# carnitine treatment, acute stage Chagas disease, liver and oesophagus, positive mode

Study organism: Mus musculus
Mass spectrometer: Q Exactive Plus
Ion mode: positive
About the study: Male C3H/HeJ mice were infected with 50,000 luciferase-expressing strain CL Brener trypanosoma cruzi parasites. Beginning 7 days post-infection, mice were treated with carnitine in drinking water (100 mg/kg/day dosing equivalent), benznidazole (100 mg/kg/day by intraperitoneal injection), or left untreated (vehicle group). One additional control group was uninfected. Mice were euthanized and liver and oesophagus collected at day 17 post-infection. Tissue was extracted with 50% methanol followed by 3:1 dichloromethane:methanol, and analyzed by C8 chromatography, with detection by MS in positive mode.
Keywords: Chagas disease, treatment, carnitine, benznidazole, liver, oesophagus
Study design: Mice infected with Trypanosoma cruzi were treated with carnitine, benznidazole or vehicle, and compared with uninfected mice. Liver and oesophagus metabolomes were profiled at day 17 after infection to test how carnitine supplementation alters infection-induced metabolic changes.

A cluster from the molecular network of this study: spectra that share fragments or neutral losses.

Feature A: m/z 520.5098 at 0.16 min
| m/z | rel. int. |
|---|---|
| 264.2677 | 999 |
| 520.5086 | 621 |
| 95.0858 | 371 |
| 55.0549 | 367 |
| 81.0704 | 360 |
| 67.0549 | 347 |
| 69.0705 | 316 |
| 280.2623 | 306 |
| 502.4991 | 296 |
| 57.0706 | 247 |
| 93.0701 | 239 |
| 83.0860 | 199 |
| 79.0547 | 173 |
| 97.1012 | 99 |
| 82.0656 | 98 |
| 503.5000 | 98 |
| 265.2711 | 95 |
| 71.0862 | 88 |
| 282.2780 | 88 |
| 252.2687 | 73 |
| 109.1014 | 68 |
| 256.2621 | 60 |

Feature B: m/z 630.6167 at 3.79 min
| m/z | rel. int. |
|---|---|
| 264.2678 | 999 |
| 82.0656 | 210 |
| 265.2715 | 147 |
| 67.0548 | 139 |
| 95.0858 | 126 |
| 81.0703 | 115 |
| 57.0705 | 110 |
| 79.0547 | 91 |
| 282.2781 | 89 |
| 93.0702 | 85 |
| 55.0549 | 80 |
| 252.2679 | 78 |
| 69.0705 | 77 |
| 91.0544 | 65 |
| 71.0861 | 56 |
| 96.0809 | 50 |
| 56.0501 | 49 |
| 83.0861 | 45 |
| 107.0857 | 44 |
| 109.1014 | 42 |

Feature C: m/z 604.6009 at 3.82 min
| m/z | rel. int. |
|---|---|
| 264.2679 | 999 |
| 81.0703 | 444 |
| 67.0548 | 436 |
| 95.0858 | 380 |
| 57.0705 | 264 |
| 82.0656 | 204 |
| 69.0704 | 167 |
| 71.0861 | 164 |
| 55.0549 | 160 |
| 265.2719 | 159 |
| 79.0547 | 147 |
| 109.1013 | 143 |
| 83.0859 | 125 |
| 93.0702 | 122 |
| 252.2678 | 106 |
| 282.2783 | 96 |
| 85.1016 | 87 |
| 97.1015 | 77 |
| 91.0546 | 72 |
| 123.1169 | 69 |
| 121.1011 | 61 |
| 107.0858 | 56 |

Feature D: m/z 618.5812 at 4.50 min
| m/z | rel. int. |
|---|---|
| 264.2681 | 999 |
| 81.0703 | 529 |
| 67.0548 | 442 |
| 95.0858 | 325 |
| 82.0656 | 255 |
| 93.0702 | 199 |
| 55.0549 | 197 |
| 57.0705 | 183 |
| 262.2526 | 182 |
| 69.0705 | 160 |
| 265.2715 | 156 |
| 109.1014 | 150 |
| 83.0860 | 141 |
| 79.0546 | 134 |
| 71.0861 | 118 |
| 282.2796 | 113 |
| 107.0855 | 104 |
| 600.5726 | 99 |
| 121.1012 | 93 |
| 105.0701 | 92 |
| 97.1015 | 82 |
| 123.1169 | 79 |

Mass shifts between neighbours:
C to D: +13.9803, +O -H2
C to B: +26.0158, +C2H2
A to C: +84.0911, +C6H12

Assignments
C: Main product ions: 264.2679 C18H34N+, 81.0703 C6H9+, 67.0548 C5H7+. Level 3: Cer 18:1;O2/22:0 | C40H79NO3 | [M+H-H2O]+.
D: Fragments are those of a ceramide. Mass fits Cer 18:1;O2/22:2, C40H75NO3, as [M+H]+. Double-bond positions are not determined.
B: Head-group and chain ions give ceramide: Cer 18:1;O2/24:1, C42H81NO3, [M+H-H2O]+. Double-bond positions are not determined.
A: Head-group and chain ions give ceramide: Cer 18:1;O2/16:0, C34H67NO3, [M+H-H2O]+.
